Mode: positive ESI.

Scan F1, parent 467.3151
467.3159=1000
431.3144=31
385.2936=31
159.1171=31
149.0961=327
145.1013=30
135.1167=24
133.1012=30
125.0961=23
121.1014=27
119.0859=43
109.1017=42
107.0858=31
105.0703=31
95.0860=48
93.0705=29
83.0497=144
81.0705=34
Composition C30H43O4+; not identified further. Eluted at 10.8 min.
Assigned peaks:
81.0705 C6H9+
83.0497 C5H7O+
93.0705 C7H9+
95.0860 C7H11+
105.0703 C8H9+
107.0858 C8H11+
109.1017 C8H13+
119.0859 C9H11+
125.0961 C8H13O+
135.1167 C10H15+
149.0961 C10H13O+
467.3159 precursor

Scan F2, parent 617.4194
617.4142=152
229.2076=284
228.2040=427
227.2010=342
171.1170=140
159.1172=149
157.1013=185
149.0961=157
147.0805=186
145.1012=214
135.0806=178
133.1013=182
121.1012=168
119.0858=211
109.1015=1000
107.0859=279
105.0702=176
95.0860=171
C40H57O5+; most likely C40H56O5 as [M+H]+. No structure assigned. Likely class: Prenol lipids. Eluted at 10.5 min.
Assigned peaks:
95.0860 C7H11+
105.0702 C8H9+
107.0859 C8H11+
109.1015 C8H13+
119.0858 C9H11+
147.0805 C10H11O+
149.0961 C10H13O+
157.1013 C12H13+
171.1170 C13H15+
227.2010 C14H27O2+
617.4142 precursor
Candidates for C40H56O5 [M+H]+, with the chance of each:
Fucoxanthinol, CC(C=C=C1C(C)(C)CC(O)CC1(C)O)=CC=CC(C)=CC=CC=C(C)C=CC=C(C)C(=O)CC12OC1(C)CC(O)CC2(C)C: 0.44
Allenicmytiloxanthin, CC(C=C=C1C(C)(C)CC(O)CC1(C)O)=CC=CC(C)=CC=CC=C(C)C=CC=C(C)C(O)=CC(=O)C1(C)CC(O)CC1(C)C: 0.05
CC(C=CC=C(C)C=CC12OC1(C)CC(O)CC2(C)C)=CC=CC=C(C)C=CC=C(C=C=C1C(C)(C)CC(O)CC1(C)O)CO: 0.05
none of these: 0.46

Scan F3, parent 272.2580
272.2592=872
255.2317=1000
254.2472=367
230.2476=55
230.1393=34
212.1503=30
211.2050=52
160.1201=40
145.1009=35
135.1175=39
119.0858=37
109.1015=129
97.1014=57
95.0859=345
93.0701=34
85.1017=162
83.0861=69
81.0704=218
Composition C16H34NO2+; not identified further. Likely class: Organonitrogen compounds. Eluted at 10.4 min.
Assigned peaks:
81.0704 C6H9+
83.0861 C6H11+
85.1017 C6H13+
95.0859 C7H11+
97.1014 C7H13+
109.1015 C8H13+
230.2476 C14H32NO+ (C2H2O lost)
255.2317 C16H31O2+ (NH3 lost)
272.2592 precursor

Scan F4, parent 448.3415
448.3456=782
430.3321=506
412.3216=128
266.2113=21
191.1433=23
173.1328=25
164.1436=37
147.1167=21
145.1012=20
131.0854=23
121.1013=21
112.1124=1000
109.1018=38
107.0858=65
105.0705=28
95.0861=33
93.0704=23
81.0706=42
Composition C27H46NO4+; not identified further. Likely class: Steroids and steroid derivatives. Eluted at 10.2 min.
Assigned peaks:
81.0706 C6H9+
107.0858 C8H11+
112.1124 C7H14N+
412.3216 C27H42NO2+ (2 H2O lost)
430.3321 C27H44NO3+ (H2O lost)
448.3456 precursor

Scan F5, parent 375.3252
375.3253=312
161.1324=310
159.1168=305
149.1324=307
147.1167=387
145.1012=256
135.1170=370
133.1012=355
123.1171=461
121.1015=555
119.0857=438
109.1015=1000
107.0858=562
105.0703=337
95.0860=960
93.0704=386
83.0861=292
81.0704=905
Composition C25H43O2+; not identified further. Eluted at 10.5 min.
Assigned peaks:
81.0704 C6H9+
83.0861 C6H11+
93.0704 C7H9+
95.0860 C7H11+
105.0703 C8H9+
107.0858 C8H11+
109.1015 C8H13+
119.0857 C9H11+
123.1171 C9H15+
135.1170 C10H15+
147.1167 C11H15+
149.1324 C11H17+
161.1324 C12H17+
375.3253 precursor

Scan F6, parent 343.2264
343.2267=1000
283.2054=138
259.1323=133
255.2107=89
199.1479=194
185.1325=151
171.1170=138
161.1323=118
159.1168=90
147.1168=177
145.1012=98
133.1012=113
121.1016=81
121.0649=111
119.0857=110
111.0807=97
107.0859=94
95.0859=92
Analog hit: 7-hydroxy-10-(hydroxymethyl)-4,8,11,15-tetramethylbicyclo[11.2.0]pentadeca-4,8,14-trien-6-one | CC1=CC(=O)C(O)C(C)=CC(CO)C(C)CC2C=C(C)C2CC1 | [M+H-H2O]+ | delta +42.0106 | +C2H2O. That gives C22H31O3+. The link is tentative. Eluted at 10.8 min.
Assigned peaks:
95.0859 C7H11+
107.0859 C8H11+
111.0807 C7H11O+
119.0857 C9H11+
121.0649 C8H9O+
147.1168 C11H15+
161.1323 C12H17+
171.1170 C13H15+
185.1325 C14H17+
199.1479 C15H19+
255.2107 C19H27+ (C3H4O3 lost)
283.2054 C20H27O+ (C2H4O2 lost)
343.2267 precursor

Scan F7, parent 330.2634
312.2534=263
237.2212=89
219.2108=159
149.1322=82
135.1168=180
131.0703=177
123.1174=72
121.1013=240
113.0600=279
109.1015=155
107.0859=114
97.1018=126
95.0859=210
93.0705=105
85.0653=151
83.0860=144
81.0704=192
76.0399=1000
Formula C18H35NO4, ion [M+H]+. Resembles 3-hydroxyhexadecanoyl glycine (CCCCCCCCCCCCCC(O)CC(=O)NCC(=O)O) but not peak for peak; possibly an isomer. Chain, branch and double-bond positions are not determined. Compound class: Carboxylic acids and derivatives. Eluted at 10.4 min.
Assigned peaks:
76.0399 C2H6NO2+
81.0704 C6H9+
83.0860 C6H11+
93.0705 C7H9+
95.0859 C7H11+
97.1018 C7H13+
107.0859 C8H11+
109.1015 C8H13+
123.1174 C9H15+
135.1168 C10H15+
149.1322 C11H17+
219.2108 C16H27+
237.2212 C16H29O+ (C2H7NO3 lost)
312.2534 C18H34NO3+ (H2O lost)

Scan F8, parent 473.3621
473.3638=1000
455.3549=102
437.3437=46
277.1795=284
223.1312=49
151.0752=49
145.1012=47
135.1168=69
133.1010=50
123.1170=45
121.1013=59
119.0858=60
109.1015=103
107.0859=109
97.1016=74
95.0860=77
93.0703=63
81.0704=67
Composition C30H49O4+; not identified further. Eluted at 10.2 min.
Assigned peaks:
81.0704 C6H9+
93.0703 C7H9+
95.0860 C7H11+
97.1016 C7H13+
107.0859 C8H11+
109.1015 C8H13+
119.0858 C9H11+
123.1170 C9H15+
135.1168 C10H15+
151.0752 C9H11O2+
277.1795 C17H25O3+
437.3437 C30H45O2+ (2 H2O lost)
473.3638 precursor

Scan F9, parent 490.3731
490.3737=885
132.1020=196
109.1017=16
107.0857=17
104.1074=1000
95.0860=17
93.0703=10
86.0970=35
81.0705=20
Composition C26H52NO7+; not identified further. Eluted at 10.5 min.
Assigned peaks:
104.1074 C5H14NO+
132.1020 C6H14NO2+
490.3737 precursor

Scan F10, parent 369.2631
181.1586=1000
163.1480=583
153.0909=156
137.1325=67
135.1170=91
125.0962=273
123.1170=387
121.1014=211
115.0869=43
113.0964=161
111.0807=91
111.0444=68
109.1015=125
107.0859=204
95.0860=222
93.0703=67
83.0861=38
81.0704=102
Best ion formula, uncertain: C21H37O5+. Eluted at 10.4 min.
Assigned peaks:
81.0704 C6H9+
93.0703 C7H9+
95.0860 C7H11+
107.0859 C8H11+
109.1015 C8H13+
111.0444 C6H7O2+
111.0807 C7H11O+
113.0964 C7H13O+
123.1170 C9H15+
125.0962 C8H13O+
135.1170 C10H15+
137.1325 C10H17+
153.0909 C9H13O2+
163.1480 C12H19+
181.1586 C12H21O+
Candidates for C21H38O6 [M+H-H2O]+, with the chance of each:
CCC(=O)C(C)C(O)C(C)C(=O)OC1C(C)C(C(C)C)OC(O)(CC)C1C: 0.30
none of these: 0.70

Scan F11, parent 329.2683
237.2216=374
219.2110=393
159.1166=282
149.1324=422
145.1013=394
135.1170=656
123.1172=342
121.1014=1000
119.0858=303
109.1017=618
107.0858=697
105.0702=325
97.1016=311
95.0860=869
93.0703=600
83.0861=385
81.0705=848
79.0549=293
Composition C19H37O4+; not identified further. Likely class: Glycerolipids. Eluted at 10.2 min.
Assigned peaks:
79.0549 C6H7+
81.0705 C6H9+
83.0861 C6H11+
93.0703 C7H9+
95.0860 C7H11+
97.1016 C7H13+
105.0702 C8H9+
107.0858 C8H11+
109.1017 C8H13+
119.0858 C9H11+
123.1172 C9H15+
135.1170 C10H15+
149.1324 C11H17+
219.2110 C16H27+
237.2216 C16H29O+ (C3H8O3 lost)

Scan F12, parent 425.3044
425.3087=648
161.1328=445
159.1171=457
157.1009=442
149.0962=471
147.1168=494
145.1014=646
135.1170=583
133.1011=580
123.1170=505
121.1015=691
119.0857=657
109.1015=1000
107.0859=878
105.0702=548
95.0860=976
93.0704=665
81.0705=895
Level 3: related to the [M+H-H2O]+ ion of enoxolone, CC1(C(=O)O)CCC2(C)CCC3(C)C(=CC(=O)C4C5(C)CCC(O)C(C)(C)C5CCC43C)C2C1, with -C2H4 (-28.0313 Da). Ion formula C28H41O3+. The formula is firmer than the structure. Eluted at 10.7 min.
Assigned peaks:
81.0705 C6H9+
93.0704 C7H9+
95.0860 C7H11+
105.0702 C8H9+
107.0859 C8H11+
109.1015 C8H13+
119.0857 C9H11+
123.1170 C9H15+
135.1170 C10H15+
147.1168 C11H15+
149.0962 C10H13O+
157.1009 C12H13+
161.1328 C12H17+
425.3087 precursor

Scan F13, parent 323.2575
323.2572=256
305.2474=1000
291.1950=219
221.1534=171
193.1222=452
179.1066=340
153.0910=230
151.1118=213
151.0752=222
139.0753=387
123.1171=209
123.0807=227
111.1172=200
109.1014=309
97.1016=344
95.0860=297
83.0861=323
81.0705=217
Composition C20H35O3+; not identified further. Eluted at 10.2 min.
Assigned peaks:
81.0705 C6H9+
83.0861 C6H11+
95.0860 C7H11+
97.1016 C7H13+
109.1014 C8H13+
111.1172 C8H15+
123.0807 C8H11O+
123.1171 C9H15+
139.0753 C8H11O2+
151.0752 C9H11O2+
151.1118 C10H15O+
153.0910 C9H13O2+
179.1066 C11H15O2+
193.1222 C12H17O2+
221.1534 C14H21O2+
305.2474 C20H33O2+ (H2O lost)
323.2572 precursor

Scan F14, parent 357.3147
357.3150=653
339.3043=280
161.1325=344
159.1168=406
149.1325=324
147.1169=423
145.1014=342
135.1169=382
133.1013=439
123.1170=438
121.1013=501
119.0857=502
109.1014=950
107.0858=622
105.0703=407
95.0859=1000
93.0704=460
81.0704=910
Composition C25H41O+; not identified further. Eluted at 10.4 min.
Assigned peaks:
81.0704 C6H9+
93.0704 C7H9+
95.0859 C7H11+
105.0703 C8H9+
107.0858 C8H11+
109.1014 C8H13+
119.0857 C9H11+
123.1170 C9H15+
135.1169 C10H15+
147.1169 C11H15+
149.1325 C11H17+
161.1325 C12H17+
339.3043 C25H39+ (H2O lost)
357.3150 precursor

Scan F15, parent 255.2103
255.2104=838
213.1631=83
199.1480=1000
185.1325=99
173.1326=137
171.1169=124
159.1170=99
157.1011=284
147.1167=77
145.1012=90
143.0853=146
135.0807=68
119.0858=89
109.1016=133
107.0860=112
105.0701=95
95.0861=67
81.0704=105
Composition C19H27+; not identified further. Eluted at 10.6 min.
Assigned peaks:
81.0704 C6H9+
95.0861 C7H11+
105.0701 C8H9+
107.0860 C8H11+
109.1016 C8H13+
119.0858 C9H11+
143.0853 C11H11+
147.1167 C11H15+
157.1011 C12H13+ (C7H14 lost)
171.1169 C13H15+ (C6H12 lost)
173.1326 C13H17+ (C6H10 lost)
185.1325 C14H17+ (C5H10 lost)
199.1480 C15H19+ (C4H8 lost)
213.1631 C16H21+ (C3H6 lost)
255.2104 precursor
Candidates, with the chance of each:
CC(C)c1ccc2c(c1)C(O)C1C(C)(C)CCCC21C as [M+H-H2O]+: 0.16
4,5,5,8,8-pentamethyl-1,2,3,4,6,7-hexahydroanthracen-1-ol, CC1CCC(O)c2cc3c(cc21)C(C)(C)CCC3(C)C as [M+H-H2O]+: 0.08
1,1,4a-trimethyl-7-propan-2-yl-3,4-dihydro-2H-fluorene, CC(C)c1ccc2c(c1)C=C1C(C)(C)CCCC12C as [M+H]+: 0.03
none of these: 0.73

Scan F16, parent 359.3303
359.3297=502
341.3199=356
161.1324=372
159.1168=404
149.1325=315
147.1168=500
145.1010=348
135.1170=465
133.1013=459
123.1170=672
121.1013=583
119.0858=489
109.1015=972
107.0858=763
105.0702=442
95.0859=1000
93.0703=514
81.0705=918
Composition C25H43O+; not identified further. Eluted at 10.5 min.
Assigned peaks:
81.0705 C6H9+
93.0703 C7H9+
95.0859 C7H11+
105.0702 C8H9+
107.0858 C8H11+
109.1015 C8H13+
119.0858 C9H11+
123.1170 C9H15+
135.1170 C10H15+
147.1168 C11H15+
149.1325 C11H17+
161.1324 C12H17+
341.3199 C25H41+ (H2O lost)
359.3297 precursor

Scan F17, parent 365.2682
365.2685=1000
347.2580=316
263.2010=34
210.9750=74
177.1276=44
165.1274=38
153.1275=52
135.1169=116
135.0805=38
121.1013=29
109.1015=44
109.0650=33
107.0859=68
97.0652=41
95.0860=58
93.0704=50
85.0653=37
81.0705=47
Composition C22H37O4+; not identified further. Eluted at 10.3 min.
Assigned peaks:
81.0705 C6H9+
85.0653 C5H9O+
93.0704 C7H9+
95.0860 C7H11+
97.0652 C6H9O+
107.0859 C8H11+
109.0650 C7H9O+
109.1015 C8H13+
135.1169 C10H15+
153.1275 C10H17O+
165.1274 C11H17O+
177.1276 C12H17O+
263.2010 C17H27O2+
347.2580 C22H35O3+ (H2O lost)
365.2685 precursor

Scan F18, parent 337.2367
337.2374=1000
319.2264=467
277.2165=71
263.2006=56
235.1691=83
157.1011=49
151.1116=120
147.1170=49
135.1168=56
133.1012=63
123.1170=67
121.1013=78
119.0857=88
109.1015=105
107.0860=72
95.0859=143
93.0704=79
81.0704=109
Composition C20H33O4+; not identified further. Eluted at 10.6 min.
Assigned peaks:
81.0704 C6H9+
93.0704 C7H9+
95.0859 C7H11+
107.0860 C8H11+
109.1015 C8H13+
119.0857 C9H11+
123.1170 C9H15+
135.1168 C10H15+
147.1170 C11H15+
151.1116 C10H15O+
157.1011 C12H13+
235.1691 C15H23O2+
263.2006 C17H27O2+ (C3H6O2 lost)
277.2165 C18H29O2+ (C2H4O2 lost)
319.2264 C20H31O3+ (H2O lost)
337.2374 precursor

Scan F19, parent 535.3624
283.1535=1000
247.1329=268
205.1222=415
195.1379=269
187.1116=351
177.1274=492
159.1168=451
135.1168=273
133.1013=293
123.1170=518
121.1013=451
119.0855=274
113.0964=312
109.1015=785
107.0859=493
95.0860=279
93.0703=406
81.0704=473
Composition C31H51O7+; not identified further. Eluted at 10.5 min.
Assigned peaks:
81.0704 C6H9+
93.0703 C7H9+
95.0860 C7H11+
107.0859 C8H11+
109.1015 C8H13+
113.0964 C7H13O+
119.0855 C9H11+
123.1170 C9H15+
135.1168 C10H15+
177.1274 C12H17O+
187.1116 C13H15O+
195.1379 C12H19O2+
205.1222 C13H17O2+
247.1329 C15H19O3+
283.1535 C15H23O5+

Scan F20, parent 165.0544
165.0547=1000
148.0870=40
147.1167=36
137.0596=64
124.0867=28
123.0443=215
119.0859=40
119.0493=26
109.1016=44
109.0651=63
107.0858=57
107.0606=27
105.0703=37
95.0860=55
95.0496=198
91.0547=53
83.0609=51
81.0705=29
Composition C9H9O3+; not identified further. Eluted at 10.3 min.
Assigned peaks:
81.0705 C6H9+ (C3O3 lost)
91.0547 C7H7+ (C2H2O3 lost)
95.0496 C6H7O+ (C3H2O2 lost)
109.0651 C7H9O+ (C2O2 lost)
119.0493 C8H7O+ (CH2O2 lost)
123.0443 C7H7O2+ (C2H2O lost)
137.0596 C8H9O2+ (CO lost)
165.0547 precursor

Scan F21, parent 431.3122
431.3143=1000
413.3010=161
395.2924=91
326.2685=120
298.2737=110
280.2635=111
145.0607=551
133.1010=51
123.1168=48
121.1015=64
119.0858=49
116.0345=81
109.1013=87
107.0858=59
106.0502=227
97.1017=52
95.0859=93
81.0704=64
C22H43N2O6+; most likely C22H42N2O6 as [M+H]+. No structure assigned. Likely class: Carboxylic acids and derivatives. Eluted at 10.3 min.
Assigned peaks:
81.0704 C6H9+
95.0859 C7H11+
97.1017 C7H13+
106.0502 C3H8NO3+
107.0858 C8H11+
109.1013 C8H13+
116.0345 C4H6NO3+
119.0858 C9H11+
123.1168 C9H15+
145.0607 C5H9N2O3+
280.2635 C18H34NO+
298.2737 C18H36NO2+
326.2685 C19H36NO3+
395.2924 C22H39N2O4+ (2 H2O lost)
413.3010 C22H41N2O5+ (H2O lost)
431.3143 precursor

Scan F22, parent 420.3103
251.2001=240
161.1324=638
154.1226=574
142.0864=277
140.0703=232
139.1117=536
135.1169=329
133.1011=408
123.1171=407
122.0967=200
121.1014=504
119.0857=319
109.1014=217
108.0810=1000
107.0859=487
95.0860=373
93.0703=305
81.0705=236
Best ion formula, uncertain: C25H42NO4+. Eluted at 10.4 min.
Assigned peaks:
81.0705 C6H9+
93.0703 C7H9+
95.0860 C7H11+
107.0859 C8H11+
108.0810 C7H10N+
109.1014 C8H13+
119.0857 C9H11+
122.0967 C8H12N+
123.1171 C9H15+
135.1169 C10H15+
139.1117 C9H15O+
140.0703 C7H10NO2+
142.0864 C7H12NO2+
154.1226 C9H16NO+
161.1324 C12H17+
251.2001 C16H27O2+

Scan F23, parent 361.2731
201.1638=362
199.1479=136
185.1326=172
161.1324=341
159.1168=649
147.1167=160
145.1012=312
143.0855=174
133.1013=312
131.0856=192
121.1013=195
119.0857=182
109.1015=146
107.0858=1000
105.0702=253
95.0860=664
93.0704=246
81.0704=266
C23H37O3+; most likely C23H36O3 as [M+H]+. No structure assigned. Eluted at 10.2 min.
Assigned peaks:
81.0704 C6H9+
93.0704 C7H9+
95.0860 C7H11+
105.0702 C8H9+
107.0858 C8H11+
109.1015 C8H13+
119.0857 C9H11+
131.0856 C10H11+
143.0855 C11H11+
147.1167 C11H15+
161.1324 C12H17+
185.1326 C14H17+
199.1479 C15H19+
201.1638 C15H21+

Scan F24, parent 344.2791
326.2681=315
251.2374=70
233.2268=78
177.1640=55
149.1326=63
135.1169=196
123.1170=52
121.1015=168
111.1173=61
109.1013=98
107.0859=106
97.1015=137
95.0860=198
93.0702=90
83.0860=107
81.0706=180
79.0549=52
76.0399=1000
Composition C19H38NO4+; not identified further. Likely class: Carboxylic acids and derivatives. Eluted at 10.6 min.
Assigned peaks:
76.0399 C2H6NO2+
79.0549 C6H7+
81.0706 C6H9+
83.0860 C6H11+
93.0702 C7H9+
95.0860 C7H11+
97.1015 C7H13+
107.0859 C8H11+
109.1013 C8H13+
111.1173 C8H15+
123.1170 C9H15+
135.1169 C10H15+
149.1326 C11H17+
177.1640 C13H21+
233.2268 C17H29+
251.2374 C17H31O+ (C2H7NO3 lost)

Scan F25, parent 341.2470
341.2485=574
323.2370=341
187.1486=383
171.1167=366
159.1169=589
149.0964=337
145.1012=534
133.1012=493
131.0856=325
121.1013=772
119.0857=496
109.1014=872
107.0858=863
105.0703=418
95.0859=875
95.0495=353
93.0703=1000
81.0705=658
Composition C23H33O2+; not identified further. Eluted at 10.2 min.
Assigned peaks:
81.0705 C6H9+
93.0703 C7H9+
95.0495 C6H7O+
95.0859 C7H11+
105.0703 C8H9+
107.0858 C8H11+
109.1014 C8H13+
119.0857 C9H11+
131.0856 C10H11+
149.0964 C10H13O+
171.1167 C13H15+
187.1486 C14H19+
323.2370 C23H31O+ (H2O lost)
341.2485 precursor

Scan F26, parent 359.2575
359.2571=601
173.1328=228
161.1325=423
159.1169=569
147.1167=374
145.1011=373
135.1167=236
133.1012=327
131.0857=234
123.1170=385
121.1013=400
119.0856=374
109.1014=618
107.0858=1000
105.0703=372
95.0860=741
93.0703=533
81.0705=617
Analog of FA 20:5 ethyl ester; mass difference +27.9949, +CO. Ion C23H35O3+, neutral C23H34O3. The scaffold is a hypothesis. Eluted at 10.4 min.
Assigned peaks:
81.0705 C6H9+
93.0703 C7H9+
95.0860 C7H11+
105.0703 C8H9+
107.0858 C8H11+
109.1014 C8H13+
119.0856 C9H11+
123.1170 C9H15+
131.0857 C10H11+
135.1167 C10H15+
147.1167 C11H15+
161.1325 C12H17+
173.1328 C13H17+
359.2571 precursor

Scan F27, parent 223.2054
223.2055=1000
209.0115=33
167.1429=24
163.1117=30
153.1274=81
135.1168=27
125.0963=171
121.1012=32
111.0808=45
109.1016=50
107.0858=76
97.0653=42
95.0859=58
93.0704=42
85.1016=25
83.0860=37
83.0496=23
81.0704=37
C15H27O+; most likely C15H26O as [M+H]+. No structure assigned. Eluted at 10.8 min.
Assigned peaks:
81.0704 C6H9+
83.0496 C5H7O+
83.0860 C6H11+
85.1016 C6H13+
93.0704 C7H9+
95.0859 C7H11+
97.0653 C6H9O+
107.0858 C8H11+
109.1016 C8H13+
111.0808 C7H11O+
125.0963 C8H13O+ (C7H14 lost)
135.1168 C10H15+ (C5H12O lost)
153.1274 C10H17O+ (C5H10 lost)
167.1429 C11H19O+ (C4H8 lost)
223.2055 precursor
Candidates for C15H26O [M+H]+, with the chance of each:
3-heptyl-5,5-dimethylcyclohex-2-en-1-one, CCCCCCCC1=CC(=O)CC(C)(C)C1: 0.43
none of these: 0.57

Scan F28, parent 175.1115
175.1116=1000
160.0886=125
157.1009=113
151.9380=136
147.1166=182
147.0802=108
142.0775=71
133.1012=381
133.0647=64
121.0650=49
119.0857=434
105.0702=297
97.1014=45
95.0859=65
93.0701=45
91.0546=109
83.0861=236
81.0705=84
Composition C12H15O+; not identified further. Eluted at 10.4 min.
Assigned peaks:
81.0705 C6H9+ (C6H6O lost)
83.0861 C6H11+ (C6H4O lost)
91.0546 C7H7+ (C5H8O lost)
93.0701 C7H9+ (C5H6O lost)
95.0859 C7H11+ (C5H4O lost)
105.0702 C8H9+ (C4H6O lost)
119.0857 C9H11+ (C3H4O lost)
121.0650 C8H9O+ (C4H6 lost)
133.0647 C9H9O+ (C3H6 lost)
142.0775 C11H10+•
147.0802 C10H11O+ (C2H4 lost)
147.1166 C11H15+ (CO lost)
157.1009 C12H13+ (H2O lost)
160.0886 C11H12O+•
175.1116 precursor

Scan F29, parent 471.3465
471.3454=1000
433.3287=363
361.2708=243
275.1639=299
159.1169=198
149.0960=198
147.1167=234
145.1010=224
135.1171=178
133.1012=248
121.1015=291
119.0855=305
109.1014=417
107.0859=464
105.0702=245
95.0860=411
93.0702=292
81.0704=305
Composition C30H47O4+; not identified further. Eluted at 10.4 min.
Assigned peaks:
81.0704 C6H9+
93.0702 C7H9+
95.0860 C7H11+
105.0702 C8H9+
107.0859 C8H11+
109.1014 C8H13+
119.0855 C9H11+
135.1171 C10H15+
147.1167 C11H15+
149.0960 C10H13O+
275.1639 C17H23O3+
471.3454 precursor

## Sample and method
Source given for the study: environmental samples
Instrument: Q Exactive
Preparation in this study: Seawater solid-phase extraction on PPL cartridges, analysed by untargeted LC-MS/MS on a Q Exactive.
Extract: PPL solid-phase extraction
Material: coastal sea water DOM
Data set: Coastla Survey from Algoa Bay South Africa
